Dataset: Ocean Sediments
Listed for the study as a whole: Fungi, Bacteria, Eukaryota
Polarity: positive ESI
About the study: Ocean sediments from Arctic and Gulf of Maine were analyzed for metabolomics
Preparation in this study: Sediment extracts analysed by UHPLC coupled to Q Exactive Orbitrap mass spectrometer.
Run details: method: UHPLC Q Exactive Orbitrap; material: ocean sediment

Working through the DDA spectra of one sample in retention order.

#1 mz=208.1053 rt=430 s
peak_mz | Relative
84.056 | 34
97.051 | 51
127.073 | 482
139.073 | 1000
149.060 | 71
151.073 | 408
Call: No annotation.

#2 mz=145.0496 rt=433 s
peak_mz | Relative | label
71.050 | 310 | C4H7O+ (loss of C2H2O3)
81.034 | 127 | C5H5O+ (loss of CH2O2 + H2O)
83.013 | 33 | 
85.029 | 100 | C4H5O2+ (loss of C2H4O2)
85.065 | 34 | 
99.045 | 1000 | C5H7O2+ (loss of CH2O2)
121.966 | 129 | 
122.019 | 155 | 
127.039 | 240 | C6H7O3+ (loss of H2O)
145.050 | 222 | precursor
Call: Ion formula C6H9O4+; adduct and structure open. Confidence 1.00.

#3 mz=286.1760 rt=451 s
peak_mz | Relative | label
70.066 | 1000 | C4H8N+
72.081 | 34 | 
86.097 | 89 | C5H12N+
116.071 | 31 | 
127.087 | 665 | C6H11N2O+
155.081 | 397 | C7H11N2O2+
229.155 | 152 | C11H21N2O3+ (loss of C2H3NO)
286.176 | 110 | precursor
Call: Ion C13H24N3O4+, likely [M+H]+ of C13H23N3O4; structure open. Confidence 1.00.
Possible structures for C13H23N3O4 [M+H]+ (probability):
Gly-Pro-Ile, CCC(C)C(NC(=O)C1CCCN1C(=O)CN)C(=O)O (0.16)
Gly-Pro-Leu, CC(C)CC(NC(=O)C1CCCN1C(=O)CN)C(=O)O (0.10)
none of these (0.74)

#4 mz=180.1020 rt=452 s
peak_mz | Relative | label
91.055 | 189 | C7H7+ (loss of C3H7NO2)
95.050 | 80 | C6H7O+ (loss of C4H7NO)
95.086 | 41 | C7H11+ (loss of C3H3NO2)
119.049 | 293 | C8H7O+ (loss of C2H7NO)
120.081 | 63 | C8H10N+ (loss of C2H4O2)
122.023 | 34 | 
122.060 | 62 | C7H8NO+ (loss of C3H6O)
122.088 | 45 | 
123.044 | 419 | C7H7O2+ (loss of C3H7N)
123.081 | 81 | C8H11O+ (loss of C2H3NO)
127.073 | 33 | 
136.076 | 1000 | C8H10NO+ (loss of C2H4O)
139.073 | 99 | 
140.070 | 51 | C7H10NO2+ (loss of C3H4)
140.107 | 196 | 
147.044 | 184 | 
153.052 | 166 | 
154.050 | 31 | 
158.953 | 77 | 
159.007 | 230 | 
164.070 | 61 | 
164.107 | 55 | 
165.055 | 235 | 
177.007 | 32 | 
Call: Ion formula C10H14NO2+; adduct and structure open. Confidence 1.00.

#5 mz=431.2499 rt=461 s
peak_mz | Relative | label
70.066 | 327 | C4H8N+
72.081 | 667 | C4H10N+
73.085 | 95 | 
84.045 | 82 | C4H6NO+
84.081 | 160 | C5H10N+
86.097 | 1000 | C5H12N+
87.056 | 86 | C3H7N2O+
87.100 | 180 | 
102.056 | 69 | C4H8NO2+
110.072 | 140 | C5H8N3+
116.071 | 67 | C5H10NO2+
118.087 | 52 | C5H12NO2+
120.081 | 90 | C8H10N+
129.102 | 194 | C6H13N2O+
136.076 | 472 | C8H10NO+
143.118 | 60 | C7H15N2O+
160.076 | 70 | C10H10NO+
171.149 | 55 | C9H19N2O+
172.153 | 74 | 
173.129 | 53 | C8H17N2O2+
178.086 | 81 | C10H12NO2+
201.124 | 64 | C9H17N2O3+
202.082 | 143 | C7H12N3O4+
216.142 | 59 | 
223.108 | 495 | C11H15N2O3+
244.137 | 55 | 
251.104 | 76 | 
387.196 | 119 | 
Call: Ion C19H35N4O7+, likely [M+H]+ of C19H34N4O7; structure open. Confidence 0.95.

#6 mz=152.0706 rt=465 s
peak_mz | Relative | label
79.055 | 62 | C6H7+ (loss of C2H3NO2)
80.050 | 50 | C5H6N+ (loss of C3H4O2)
81.070 | 60 | C6H9+ (loss of C2HNO2)
82.066 | 80 | C5H8N+ (loss of C3H2O2)
83.050 | 69 | C5H7O+ (loss of C3H3NO)
86.004 | 93 | 
93.070 | 58 | C7H9+ (loss of CHNO2)
95.050 | 67 | C6H7O+ (loss of C2H3NO)
96.045 | 102 | C5H6NO+ (loss of C3H4O)
96.081 | 128 | C6H10N+ (loss of C2O2)
106.065 | 128 | C7H8N+ (loss of CH2O2)
107.050 | 192 | C7H7O+ (loss of CH3NO)
107.086 | 111 | 
109.052 | 59 | 
109.065 | 51 | C7H9O+ (loss of HNCO)
109.102 | 76 | 
110.035 | 84 | 
110.060 | 437 | C6H8NO+ (loss of C2H2O)
111.008 | 155 | 
118.010 | 41 | 
124.039 | 52 | C6H6NO2+ (loss of C2H4)
124.076 | 628 | C7H10NO+ (loss of CO)
128.045 | 47 | 
129.019 | 44 | 
134.060 | 291 | C8H8NO+ (loss of H2O)
135.029 | 42 | 
135.081 | 77 | 
152.071 | 1000 | precursor
Call: Ion formula C8H10NO2+; adduct and structure open. Confidence 0.99.

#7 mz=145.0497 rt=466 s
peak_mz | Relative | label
71.050 | 258 | C4H7O+ (loss of C2H2O3)
73.065 | 964 | C4H9O+ (loss of C2O3)
81.034 | 115 | C5H5O+ (loss of CH2O2 + H2O)
83.013 | 31 | 
85.029 | 147 | C4H5O2+ (loss of C2H4O2)
97.008 | 58 | 
97.029 | 34 | 
99.044 | 1000 | C5H7O2+ (loss of CH2O2)
121.966 | 430 | 
122.019 | 352 | 
127.039 | 245 | C6H7O3+ (loss of H2O)
139.073 | 32 | 
145.050 | 231 | precursor
Call: Ion formula C6H9O4+; adduct and structure open. Confidence 1.00.

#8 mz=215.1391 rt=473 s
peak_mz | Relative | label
70.066 | 1000 | C4H8N+
72.081 | 181 | C4H10N+
74.061 | 79 | C3H8NO+
79.055 | 60 | C6H7+
81.071 | 297 | C6H9+
86.097 | 171 | C5H12N+
88.040 | 35 | 
95.086 | 332 | C7H11+
101.071 | 58 | C4H9N2O+
123.081 | 133 | C8H11O+ (loss of C2H8N2O2)
127.087 | 47 | C6H11N2O+ (loss of C4H8O2)
141.091 | 38 | 
141.103 | 34 | 
142.086 | 75 | C7H12NO2+ (loss of C3H7NO)
142.123 | 33 | 
169.133 | 97 | C9H17N2O+ (loss of CH2O2)
187.108 | 89 | C8H15N2O3+ (loss of C2H4)
187.144 | 122 | C9H19N2O2+ (loss of CO)
197.043 | 92 | 
197.105 | 51 | 
215.140 | 155 | precursor
Call: Ion C10H19N2O3+, likely [M+H]+ of C10H18N2O3; structure open. Confidence 0.91.
Possible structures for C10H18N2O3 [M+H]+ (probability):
H-Pro-Val-OH, CC(C)C(NC(=O)C1CCCN1)C(=O)O (0.16)
none of these (0.84)

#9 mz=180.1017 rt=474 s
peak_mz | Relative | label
70.066 | 82 | C4H8N+
71.069 | 40 | 
91.055 | 203 | C7H7+ (loss of C3H7NO2)
94.066 | 31 | 
95.050 | 81 | C6H7O+ (loss of C4H7NO)
108.045 | 58 | C6H6NO+ (loss of C4H8O)
110.061 | 42 | C6H8NO+ (loss of C4H6O)
116.973 | 37 | 
119.049 | 337 | C8H7O+ (loss of C2H7NO)
122.061 | 105 | C7H8NO+ (loss of C3H6O)
122.069 | 57 | 
123.044 | 394 | C7H7O2+ (loss of C3H7N)
136.040 | 33 | 
136.076 | 1000 | C8H10NO+ (loss of C2H4O)
137.060 | 115 | C8H9O2+ (loss of C2H5N)
138.092 | 75 | C8H12NO+ (loss of C2H2O)
139.063 | 33 | 
140.070 | 66 | C7H10NO2+ (loss of C3H4)
147.044 | 187 | 
154.051 | 59 | 
154.106 | 103 | 
158.953 | 118 | 
159.007 | 264 | 
164.070 | 211 | C9H10NO2+ (loss of CH4)
164.108 | 66 | 
165.055 | 296 | 
Call: Ion formula C10H14NO2+; adduct and structure open. May be an in-source fragment. Confidence 1.00.

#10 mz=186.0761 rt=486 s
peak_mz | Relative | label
70.066 | 53 | C4H8N+
84.045 | 1000 | C4H6NO+
85.029 | 125 | C4H5O2+
98.061 | 203 | C5H8NO+ (loss of C3H4O3)
101.060 | 193 | C5H9O2+ (loss of C3H3NO2)
107.086 | 42 | 
114.055 | 152 | C5H8NO2+ (loss of C3H4O2)
116.071 | 545 | C5H10NO2+ (loss of C3H2O2)
125.096 | 59 | 
126.055 | 146 | C6H8NO2+ (loss of C2H4O2)
144.066 | 822 | C6H10NO3+ (loss of C2H2O)
158.082 | 31 | 
186.076 | 84 | precursor
Call: Ion formula C8H12NO4+; adduct and structure open. Class: Carboxylic acids and derivatives. Confidence 1.00.
Possible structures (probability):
N2-Acetyl-aminoadipate, CC(=O)NC(CCCC(=O)O)C(=O)O as [M+H-H2O]+ (0.06)
methyl 1-acetyl-5-oxopyrrolidine-2-carboxylate, COC(=O)C1CCC(=O)N1C(C)=O as [M+H]+ (0.04)
none of these (0.90)

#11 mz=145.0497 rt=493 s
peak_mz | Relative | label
71.050 | 302 | C4H7O+ (loss of C2H2O3)
81.034 | 138 | C5H5O+ (loss of CH2O2 + H2O)
83.013 | 31 | 
85.029 | 285 | C4H5O2+ (loss of C2H4O2)
85.048 | 44 | 
97.008 | 100 | 
97.029 | 47 | C5H5O2+ (loss of CH4O2)
99.045 | 1000 | C5H7O2+ (loss of CH2O2)
103.956 | 44 | 
105.070 | 31 | 
117.070 | 68 | 
121.966 | 975 | 
122.019 | 521 | 
127.039 | 233 | C6H7O3+ (loss of H2O)
145.050 | 263 | precursor
Call: Ion formula C6H9O4+; adduct and structure open. Confidence 1.00.

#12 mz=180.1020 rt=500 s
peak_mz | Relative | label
91.055 | 195 | C7H7+ (loss of C3H7NO2)
95.050 | 89 | C6H7O+ (loss of C4H7NO)
119.049 | 324 | C8H7O+ (loss of C2H7NO)
121.065 | 37 | 
123.044 | 461 | C7H7O2+ (loss of C3H7N)
123.071 | 44 | 
136.076 | 1000 | C8H10NO+ (loss of C2H4O)
147.044 | 179 | 
159.007 | 32 | 
165.055 | 311 | 
Call: Ion formula C10H14NO2+; adduct and structure open. Confidence 1.00.

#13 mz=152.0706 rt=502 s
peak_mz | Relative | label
82.066 | 330 | C5H8N+ (loss of C3H2O2)
83.050 | 401 | C5H7O+ (loss of C3H3NO)
107.050 | 38 | 
107.086 | 54 | 
109.102 | 63 | 
110.060 | 1000 | C6H8NO+ (loss of C2H2O)
134.060 | 32 | 
135.080 | 34 | 
152.071 | 194 | precursor
Call: Ion formula C8H10NO2+; adduct and structure open. Confidence 1.00.

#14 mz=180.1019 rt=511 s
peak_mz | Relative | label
70.066 | 48 | C4H8N+
79.055 | 50 | C6H7+
81.070 | 1000 | C6H9+ (loss of C4H5NO2)
84.081 | 58 | C5H10N+ (loss of C5H4O2)
91.055 | 34 | 
95.086 | 771 | C7H11+ (loss of C3H3NO2)
98.061 | 87 | C5H8NO+ (loss of C5H6O)
98.097 | 32 | 
112.076 | 113 | C6H10NO+ (loss of C4H4O)
119.049 | 50 | C8H7O+ (loss of C2H7NO)
122.105 | 32 | 
123.044 | 57 | C7H7O2+ (loss of C3H7N)
126.091 | 138 | C7H12NO+ (loss of C3H2O)
136.076 | 163 | C8H10NO+ (loss of C2H4O)
136.112 | 36 | 
137.133 | 497 | 
139.075 | 84 | C8H11O2+ (loss of C2H3N)
140.079 | 363 | 
154.143 | 30 | 
159.007 | 58 | 
165.055 | 38 | 
Call: Ion formula C10H14NO2+; adduct and structure open. Confidence 0.99.

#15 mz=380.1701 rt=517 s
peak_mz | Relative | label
79.055 | 249 | C6H7+
81.071 | 502 | C6H9+
84.081 | 377 | C5H10N+
88.040 | 373 | C3H6NO2+
91.055 | 243 | C7H7+
93.070 | 778 | C7H9+
94.066 | 265 | C6H8N+
94.074 | 314 | 
95.050 | 321 | C6H7O+
95.086 | 258 | C7H11+
105.070 | 294 | C8H9+
110.097 | 448 | C7H12N+
123.117 | 317 | C9H15+
134.097 | 263 | C9H12N+
135.081 | 314 | C9H11O+
136.112 | 583 | C9H14N+
148.112 | 415 | C10H14N+
154.086 | 450 | C8H12NO2+
154.123 | 1000 | C9H16NO+
200.092 | 663 | C9H14NO4+
202.108 | 567 | C9H16NO4+
218.119 | 246 | C13H16NO2+
219.121 | 583 | 
249.124 | 273 | 
262.997 | 283 | 
295.004 | 503 | 
306.170 | 405 | C17H24NO4+ (loss of C2H2O3)
363.157 | 332 | 
Call: Ion formula C19H26NO7+; adduct and structure open. Confidence 0.93.

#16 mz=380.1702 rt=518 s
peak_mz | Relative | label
79.055 | 260 | C6H7+
81.070 | 350 | C6H9+
84.081 | 297 | C5H10N+
88.040 | 262 | C3H6NO2+
91.055 | 217 | C7H7+
93.070 | 566 | C7H9+
94.066 | 283 | C6H8N+
94.074 | 224 | 
95.050 | 222 | C6H7O+
95.086 | 224 | C7H11+
110.097 | 420 | C7H12N+
123.117 | 210 | C9H15+
135.081 | 200 | C9H11O+
136.112 | 604 | C9H14N+
154.086 | 384 | C8H12NO2+
154.123 | 1000 | C9H16NO+
164.107 | 242 | C10H14NO+
177.055 | 181 | C10H9O3+
200.092 | 680 | C9H14NO4+
202.107 | 409 | C9H16NO4+
218.116 | 168 | 
219.121 | 384 | 
228.086 | 232 | C10H14NO5+
249.123 | 334 | 
295.005 | 295 | 
306.170 | 402 | C17H24NO4+ (loss of C2H2O3)
311.124 | 212 | 
363.194 | 196 | 
Call: Ion formula C19H26NO7+; adduct and structure open. Confidence 0.93.

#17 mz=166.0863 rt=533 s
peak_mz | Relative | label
70.066 | 57 | C4H8N+ (loss of C5H4O2)
81.034 | 31 | 
81.070 | 376 | C6H9+ (loss of C3H3NO2)
83.086 | 140 | C6H11+ (loss of C3HNO2)
84.081 | 47 | C5H10N+ (loss of C4H2O2)
86.097 | 46 | 
95.086 | 1000 | C7H11+ (loss of C2HNO2)
98.097 | 90 | 
100.040 | 44 | C4H6NO2+ (loss of C5H6)
108.045 | 46 | C6H6NO+ (loss of C3H6O)
109.029 | 118 | C6H5O2+ (loss of C3H7N)
109.102 | 374 | 
110.060 | 34 | 
112.112 | 94 | 
126.055 | 68 | C6H8NO2+ (loss of C3H4)
127.039 | 49 | 
127.073 | 43 | 
150.091 | 42 | 
151.148 | 77 | 
Call: Ion formula C9H12NO2+; adduct and structure open. Confidence 0.98.

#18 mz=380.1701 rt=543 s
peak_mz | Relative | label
70.066 | 32 | 
79.055 | 103 | C6H7+
81.070 | 86 | C6H9+
85.029 | 1000 | C4H5O2+
91.055 | 97 | C7H7+
93.070 | 139 | C7H9+
95.086 | 117 | C7H11+
105.070 | 77 | C8H9+
107.086 | 42 | C8H11+
109.101 | 40 | 
119.086 | 114 | C9H11+
121.101 | 35 | 
133.101 | 57 | C10H13+
144.102 | 68 | C7H14NO2+
145.050 | 36 | 
154.050 | 34 | 
161.132 | 132 | C12H17+
191.071 | 32 | 
232.097 | 34 | 
243.139 | 38 | 
307.154 | 142 | C17H23O5+ (loss of C2H3NO2)
364.173 | 49 | 
Call: Ion formula C19H26NO7+; adduct and structure open. Confidence 0.92.

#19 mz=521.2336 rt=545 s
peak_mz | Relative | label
72.081 | 323 | C4H10N+
81.034 | 44 | C5H5O+
83.050 | 103 | C5H7O+
100.076 | 1000 | C5H10NO+
111.044 | 541 | C6H7O2+
128.071 | 174 | C6H10NO2+
129.055 | 38 | 
153.055 | 177 | C8H9O3+
189.076 | 32 | 
231.086 | 64 | C10H15O6+
316.139 | 101 | C14H22NO7+
358.150 | 152 | C16H24NO8+
443.202 | 88 | C20H31N2O9+ (loss of C2H6O3)
483.466 | 54 | 
Call: Ion C22H37N2O12+, likely [M+H]+ of C22H36N2O12; structure open. Class: Carboxylic acids and derivatives. Confidence 0.81.

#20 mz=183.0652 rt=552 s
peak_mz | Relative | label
71.013 | 81 | C3H3O2+
79.055 | 38 | 
81.070 | 101 | C6H9+
83.013 | 337 | C4H3O2+
83.050 | 500 | C5H7O+
95.050 | 37 | 
95.086 | 32 | 
99.045 | 31 | 
109.065 | 134 | C7H9O+ (loss of C2H2O3)
111.044 | 341 | C6H7O2+ (loss of C3H4O2)
113.060 | 31 | 
123.081 | 58 | 
126.068 | 91 | 
127.039 | 101 | C6H7O3+ (loss of C3H4O)
127.075 | 50 | C7H11O2+ (loss of C2O2)
137.060 | 285 | C8H9O2+ (loss of CH2O2)
137.096 | 31 | 
139.039 | 244 | C7H7O3+ (loss of C2H4O)
154.062 | 162 | C8H10O3+•
155.070 | 975 | C8H11O3+ (loss of CO)
183.065 | 1000 | precursor
Call: Ion C9H11O4+, likely [M+H]+ of C9H10O4; structure open. Confidence 0.96.

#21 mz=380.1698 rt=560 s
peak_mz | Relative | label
79.055 | 232 | C6H7+
81.071 | 557 | C6H9+
91.055 | 311 | C7H7+
93.070 | 798 | C7H9+
94.074 | 252 | 
95.050 | 232 | C6H7O+
95.086 | 548 | C7H11+
105.070 | 403 | C8H9+
107.086 | 232 | C8H11+
123.081 | 744 | C8H11O+
126.055 | 720 | C6H8NO2+
135.081 | 309 | C9H11O+
138.019 | 239 | C6H4NO3+
138.055 | 280 | C7H8NO2+
154.050 | 329 | C7H8NO3+
166.050 | 227 | C8H8NO3+
190.086 | 373 | C11H12NO2+
206.081 | 298 | C11H12NO3+
208.097 | 319 | C11H14NO3+
220.124 | 265 | C17H16+•
224.092 | 256 | C11H14NO4+
232.098 | 390 | C13H14NO3+
242.102 | 246 | C11H16NO5+
248.128 | 353 | C14H18NO3+
261.149 | 223 | C16H21O3+
307.154 | 1000 | C17H23O5+ (loss of C2H3NO2)
346.166 | 280 | 
364.176 | 615 | 
Call: Ion formula C19H26NO7+; adduct and structure open. Confidence 0.98.

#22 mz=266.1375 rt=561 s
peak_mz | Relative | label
105.070 | 49 | C8H9+
118.065 | 33 | 
119.073 | 118 | C8H9N+•
120.081 | 111 | C8H10N+
121.065 | 65 | C8H9O+
129.070 | 38 | 
135.080 | 58 | C9H11O+
146.096 | 675 | C10H12N+
206.117 | 1000 | C12H16NO2+ (loss of C2H4O2)
266.138 | 115 | precursor
Call: Ion formula C14H20NO4+; adduct and structure open. Class: Carboxylic acids and derivatives. Confidence 1.00.
